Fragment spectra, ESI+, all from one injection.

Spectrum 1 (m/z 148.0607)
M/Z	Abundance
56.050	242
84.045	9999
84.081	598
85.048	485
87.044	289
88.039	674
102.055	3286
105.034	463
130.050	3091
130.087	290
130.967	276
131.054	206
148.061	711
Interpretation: The precursor loses H2O (water) to 130.050, CH2O2 (formic acid (or H2O + CO)) to 102.055. glutamic acid, C5H9NO4, [M+H]+, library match (level 2). SMILES NC(CCC(=O)O)C(=O)O. Class: Organic acids and derivatives > Carboxylic acids and derivatives. Retention time: 0.4 min.

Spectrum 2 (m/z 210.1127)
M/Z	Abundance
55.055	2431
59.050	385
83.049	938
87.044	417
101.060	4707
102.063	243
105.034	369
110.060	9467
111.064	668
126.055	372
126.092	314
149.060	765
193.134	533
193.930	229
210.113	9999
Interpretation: Peaks explained: 110.060 C6H8NO+, 101.060 C5H9O2+, 83.049 C5H7O+, 55.055 C4H7+. Composition C11H16NO3+; not identified further. Confidence 0.99. Retention time: 0.5 min.
Candidates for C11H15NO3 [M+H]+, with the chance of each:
- 5-(4-methyl-2-oxo-1-pyridinyl)pentanoic acid, Cc1ccn(CCCCC(=O)O)c(=O)c1, p=0.06
- 5-(3-methyl-2-oxo-1-pyridinyl)pentanoic acid, Cc1cccn(CCCCC(=O)O)c1=O, p=0.04
- other, p=0.90

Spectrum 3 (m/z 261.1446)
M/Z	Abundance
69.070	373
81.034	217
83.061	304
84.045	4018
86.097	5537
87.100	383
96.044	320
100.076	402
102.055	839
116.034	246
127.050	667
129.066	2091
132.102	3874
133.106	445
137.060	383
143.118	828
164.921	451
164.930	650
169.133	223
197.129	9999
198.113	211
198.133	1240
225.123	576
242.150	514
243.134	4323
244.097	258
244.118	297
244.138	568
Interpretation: Assigned ions: 243.134 C11H19N2O4+, 197.129 C10H17N2O2+, 86.097 C5H12N+, 84.045 C4H6NO+. C11H21N2O5+; most likely C11H20N2O5 as [M+H]+. No structure assigned. Class: Carboxylic acids and derivatives. Confidence 0.97. Retention time: 0.6 min.
Candidates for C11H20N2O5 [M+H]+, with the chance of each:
- glutamylisoleucine, CCC(C)C(NC(=O)C(N)CCC(=O)O)C(=O)O, p=0.43
- Glu-Leu, CC(C)CC(NC(=O)C(N)CCC(=O)O)C(=O)O, p=0.03
- gamma-Glu-Ile, CCC(C)C(NC(=O)CCC(N)C(=O)O)C(=O)O, p=0.03
- other, p=0.51

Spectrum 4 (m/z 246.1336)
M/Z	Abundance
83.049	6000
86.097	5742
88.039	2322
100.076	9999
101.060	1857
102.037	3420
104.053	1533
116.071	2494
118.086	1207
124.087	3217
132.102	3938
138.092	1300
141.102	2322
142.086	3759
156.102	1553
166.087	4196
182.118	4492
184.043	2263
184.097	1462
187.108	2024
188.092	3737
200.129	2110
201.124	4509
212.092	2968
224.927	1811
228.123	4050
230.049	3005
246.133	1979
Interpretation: Fragments: 100.076 C5H10NO+, 86.097 C5H12N+, 83.049 C5H7O+. C11H20NO5+; most likely C11H19NO5 as [M+H]+. No structure assigned. Class: Carboxylic acids and derivatives. Confidence 0.97. Retention time: 0.6 min.

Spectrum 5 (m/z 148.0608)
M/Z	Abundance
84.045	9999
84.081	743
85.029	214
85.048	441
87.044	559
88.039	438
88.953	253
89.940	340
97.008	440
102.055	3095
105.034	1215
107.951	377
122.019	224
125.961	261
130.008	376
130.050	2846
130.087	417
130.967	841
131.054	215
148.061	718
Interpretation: The precursor loses H2O (water) to 130.050, CH2O2 (formic acid (or H2O + CO)) to 102.055. Formula C5H9NO4, ion [M+H]+. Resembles glutamic acid (NC(CCC(=O)O)C(=O)O) but not peak for peak; possibly an isomer. Belongs to Organic acids and derivatives > Carboxylic acids and derivatives. Retention time: 0.6 min.

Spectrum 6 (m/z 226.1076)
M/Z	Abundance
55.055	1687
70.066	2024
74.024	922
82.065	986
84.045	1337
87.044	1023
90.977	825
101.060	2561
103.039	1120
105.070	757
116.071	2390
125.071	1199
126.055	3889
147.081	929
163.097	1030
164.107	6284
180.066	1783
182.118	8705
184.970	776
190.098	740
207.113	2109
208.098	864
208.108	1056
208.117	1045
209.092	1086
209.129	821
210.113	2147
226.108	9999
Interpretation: Peaks explained: 182.118 C10H16NO2+, 164.107 C10H14NO+, 126.055 C6H8NO2+, 116.071 C5H10NO2+, 101.060 C5H9O2+, 70.066 C4H8N+. Composition C11H16NO4+; not identified further. Confidence 1.00. Retention time: 0.6 min.

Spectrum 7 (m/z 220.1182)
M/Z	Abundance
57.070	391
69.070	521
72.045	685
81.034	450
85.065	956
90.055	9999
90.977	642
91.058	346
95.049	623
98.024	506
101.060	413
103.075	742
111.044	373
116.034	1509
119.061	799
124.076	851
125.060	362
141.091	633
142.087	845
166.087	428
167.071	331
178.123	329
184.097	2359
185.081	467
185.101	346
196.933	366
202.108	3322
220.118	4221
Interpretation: Fragment formulas: 202.108 C9H16NO4+, 184.097 C9H14NO3+, 124.076 C7H10NO+, 116.034 C4H6NO3+, 90.055 C3H8NO2+, 85.065 C5H9O+. [M+H]+ of C9H17NO5. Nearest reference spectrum pantothenic acid, CC(C)(CO)C(O)C(=O)NCCC(=O)O; the fit is partial, so an isomer is as likely. Belongs to Organooxygen compounds. Retention time: 0.7 min.

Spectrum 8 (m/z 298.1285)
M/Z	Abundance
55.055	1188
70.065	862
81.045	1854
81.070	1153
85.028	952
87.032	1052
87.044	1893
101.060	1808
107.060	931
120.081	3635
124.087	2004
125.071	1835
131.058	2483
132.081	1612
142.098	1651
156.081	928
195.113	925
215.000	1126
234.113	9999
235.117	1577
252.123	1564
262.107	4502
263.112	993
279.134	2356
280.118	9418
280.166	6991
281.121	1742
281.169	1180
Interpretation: Fragment formulas: 280.118 C14H18NO5+, 262.107 C14H16NO4+, 234.113 C13H16NO3+. C14H20NO6+; most likely C14H19NO6 as [M+H]+. No structure assigned. Confidence 0.90. Retention time: 0.7 min.
Candidates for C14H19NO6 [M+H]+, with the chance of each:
- O=C(O)C(Cc1ccccc1)NCC1(O)OCC(O)C1O, p=0.08
- O=C(O)C(Cc1ccccc1)NCC(=O)C(O)C(O)CO, p=0.06
- other, p=0.86

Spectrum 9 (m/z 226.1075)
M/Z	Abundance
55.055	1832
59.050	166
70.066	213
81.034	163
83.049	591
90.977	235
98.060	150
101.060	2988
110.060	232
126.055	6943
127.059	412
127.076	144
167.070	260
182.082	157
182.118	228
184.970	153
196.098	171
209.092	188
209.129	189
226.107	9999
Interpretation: Peaks explained: 126.055 C6H8NO2+, 101.060 C5H9O2+, 83.049 C5H7O+, 55.055 C4H7+. Ion formula probably C11H16NO4+. Confidence 0.63. Retention time: 0.8 min.
Candidates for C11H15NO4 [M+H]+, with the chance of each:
- 5-(3-hydroxy-2-methyl-4-oxo-1-pyridinyl)pentanoic acid, Cc1c(O)c(=O)ccn1CCCCC(=O)O, p=0.35
- other, p=0.65

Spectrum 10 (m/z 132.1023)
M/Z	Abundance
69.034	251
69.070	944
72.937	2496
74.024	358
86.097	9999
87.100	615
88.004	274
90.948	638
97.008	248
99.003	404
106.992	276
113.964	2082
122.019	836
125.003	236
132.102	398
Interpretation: C6H14NO2+; most likely C6H13NO2 as [M+H]+. No structure assigned. Class: Carboxylic acids and derivatives. Confidence 0.99. Retention time: 0.8 min.
Candidates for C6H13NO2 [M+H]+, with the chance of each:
- Leucine, CC(C)CC(N)C(=O)O, p=0.23
- Isoleucine, CCC(C)C(N)C(=O)O, p=0.12
- Norleucine, CCCCC(N)C(=O)O, p=0.05
- other, p=0.60

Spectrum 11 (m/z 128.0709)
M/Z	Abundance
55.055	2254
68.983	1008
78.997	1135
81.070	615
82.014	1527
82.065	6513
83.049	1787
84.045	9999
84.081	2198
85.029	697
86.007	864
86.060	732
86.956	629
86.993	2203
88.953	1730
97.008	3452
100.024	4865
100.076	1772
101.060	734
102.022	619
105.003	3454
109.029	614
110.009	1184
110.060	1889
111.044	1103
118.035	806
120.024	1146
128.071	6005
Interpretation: Fragments: 84.081 C5H10N+, 84.045 C4H6NO+, 82.065 C5H8N+, 55.055 C4H7+. Composition C6H10NO2+; not identified further. Confidence 0.99. Retention time: 0.9 min.

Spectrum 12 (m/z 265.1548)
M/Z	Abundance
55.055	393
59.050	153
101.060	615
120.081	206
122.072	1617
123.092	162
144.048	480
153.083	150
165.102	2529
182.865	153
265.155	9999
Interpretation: Main product ions: 165.102 C9H13N2O+, 123.092 C7H11N2+, 120.081 C8H10N+, 101.060 C5H9O2+, 59.050 C3H7O+, 55.055 C4H7+. Composition C14H21N2O3+; not identified further. Confidence 0.99. Retention time: 0.9 min.

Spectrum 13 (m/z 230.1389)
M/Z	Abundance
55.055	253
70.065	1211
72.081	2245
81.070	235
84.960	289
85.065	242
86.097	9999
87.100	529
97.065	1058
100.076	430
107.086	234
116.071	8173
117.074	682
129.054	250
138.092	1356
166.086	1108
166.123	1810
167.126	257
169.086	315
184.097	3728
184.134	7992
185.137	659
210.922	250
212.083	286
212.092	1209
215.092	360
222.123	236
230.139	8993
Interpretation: Fragments: 184.134 C10H18NO2+, 184.097 C9H14NO3+, 116.071 C5H10NO2+, 86.097 C5H12N+. C11H20NO4+; most likely C11H19NO4 as [M+H]+. No structure assigned. Class: Carboxylic acids and derivatives. Confidence 0.94. Retention time: 0.9 min.

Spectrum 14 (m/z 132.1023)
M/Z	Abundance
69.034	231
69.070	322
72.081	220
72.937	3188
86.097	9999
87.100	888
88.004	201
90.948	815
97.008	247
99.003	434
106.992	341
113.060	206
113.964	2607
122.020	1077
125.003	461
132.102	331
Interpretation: C6H14NO2+; most likely C6H13NO2 as [M+H]+. No structure assigned. Class: Carboxylic acids and derivatives. Confidence 0.99. Retention time: 1.0 min.
Candidates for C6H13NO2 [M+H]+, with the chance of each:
- Leucine, CC(C)CC(N)C(=O)O, p=0.23
- Isoleucine, CCC(C)C(N)C(=O)O, p=0.12
- Norleucine, CCCCC(N)C(=O)O, p=0.05
- other, p=0.60

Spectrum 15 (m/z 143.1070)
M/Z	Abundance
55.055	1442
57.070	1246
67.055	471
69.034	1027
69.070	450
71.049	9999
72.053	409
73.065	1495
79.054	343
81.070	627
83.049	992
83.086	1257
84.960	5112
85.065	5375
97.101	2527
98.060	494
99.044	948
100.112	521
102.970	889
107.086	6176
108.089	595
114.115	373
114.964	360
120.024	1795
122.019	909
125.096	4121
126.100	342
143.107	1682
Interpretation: Peaks explained: 107.086 C8H11+, 71.049 C4H7O+. C8H15O2+; most likely C8H14O2 as [M+H]+. No structure assigned. Confidence 0.88. Retention time: 1.0 min.

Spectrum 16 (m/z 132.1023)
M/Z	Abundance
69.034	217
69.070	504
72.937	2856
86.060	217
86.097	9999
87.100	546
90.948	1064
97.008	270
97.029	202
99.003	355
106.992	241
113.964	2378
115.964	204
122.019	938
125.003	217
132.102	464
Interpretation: C6H14NO2+; most likely C6H13NO2 as [M+H]+. No structure assigned. Class: Carboxylic acids and derivatives. Confidence 0.99. Retention time: 1.2 min.
Candidates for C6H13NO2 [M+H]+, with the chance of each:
- Leucine, CC(C)CC(N)C(=O)O, p=0.23
- Isoleucine, CCC(C)C(N)C(=O)O, p=0.12
- Norleucine, CCCCC(N)C(=O)O, p=0.05
- other, p=0.60

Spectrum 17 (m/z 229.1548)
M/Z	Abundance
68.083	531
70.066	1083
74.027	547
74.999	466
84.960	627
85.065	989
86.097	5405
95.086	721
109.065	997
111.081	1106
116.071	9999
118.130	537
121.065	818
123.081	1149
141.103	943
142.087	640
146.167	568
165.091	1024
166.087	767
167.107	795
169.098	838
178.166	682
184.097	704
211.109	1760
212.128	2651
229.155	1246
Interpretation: Assigned ions: 212.128 C11H18NO3+, 116.071 C5H10NO2+, 86.097 C5H12N+. C11H21N2O3+; most likely C11H20N2O3 as [M+H]+. No structure assigned. Class: Carboxylic acids and derivatives. Confidence 0.98. Retention time: 1.3 min.
Candidates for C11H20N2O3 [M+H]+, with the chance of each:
- H-Ile-Pro-OH, CCC(C)C(N)C(=O)N1CCCC1C(=O)O, p=0.16
- Leucylproline, CC(C)CC(N)C(=O)N1CCCC1C(=O)O, p=0.09
- other, p=0.75

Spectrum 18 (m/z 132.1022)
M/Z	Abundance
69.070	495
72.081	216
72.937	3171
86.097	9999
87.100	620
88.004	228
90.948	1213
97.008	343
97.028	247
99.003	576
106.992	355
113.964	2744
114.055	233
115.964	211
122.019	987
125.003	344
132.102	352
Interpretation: Fragments: 86.097 C5H12N+, 69.070 C5H9+. C6H14NO2+; most likely C6H13NO2 as [M+H]+. No structure assigned. Class: Carboxylic acids and derivatives. Confidence 0.99. Retention time: 1.4 min.
Candidates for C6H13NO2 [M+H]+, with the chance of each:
- Leucine, CC(C)CC(N)C(=O)O, p=0.23
- Isoleucine, CCC(C)C(N)C(=O)O, p=0.12
- Norleucine, CCCCC(N)C(=O)O, p=0.05
- other, p=0.60

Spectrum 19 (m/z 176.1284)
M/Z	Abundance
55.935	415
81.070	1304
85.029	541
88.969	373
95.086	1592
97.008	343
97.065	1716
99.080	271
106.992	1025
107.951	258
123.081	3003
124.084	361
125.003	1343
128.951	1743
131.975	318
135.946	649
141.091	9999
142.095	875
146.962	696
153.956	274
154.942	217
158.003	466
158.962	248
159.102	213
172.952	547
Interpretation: Peaks explained: 141.091 C8H13O2+, 123.081 C8H11O+, 97.065 C6H9O+, 95.086 C7H11+, 85.029 C4H5O2+, 81.070 C6H9+. C8H18NO3+; most likely C8H14O3 as [M+NH4]+. No structure assigned. Confidence 0.94. Retention time: 1.5 min.
Candidates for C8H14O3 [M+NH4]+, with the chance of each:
- 5-ethyl-5-[(1R)-1-hydroxyethyl]oxolan-2-one, CCC1(C(C)O)CCC(=O)O1, p=0.05
- 4-ethyl-5-oxohexanoic acid, CCC(CCC(=O)O)C(C)=O, p=0.05
- 6-(1-hydroxyethyl)-5-methyloxan-2-one, CC(O)C1OC(=O)CCC1C, p=0.04
- other, p=0.86

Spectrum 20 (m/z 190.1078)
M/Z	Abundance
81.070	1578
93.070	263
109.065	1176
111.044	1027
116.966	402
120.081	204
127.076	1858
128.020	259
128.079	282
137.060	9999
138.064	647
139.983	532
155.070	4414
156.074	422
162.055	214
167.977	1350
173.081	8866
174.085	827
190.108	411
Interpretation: Fragment formulas: 173.081 C8H13O4+, 155.070 C8H11O3+, 137.060 C8H9O2+, 127.076 C7H11O2+, 109.065 C7H9O+, 81.070 C6H9+. C8H16NO4+; most likely C8H12O4 as [M+NH4]+. No structure assigned. Confidence 0.96. Retention time: 1.5 min.

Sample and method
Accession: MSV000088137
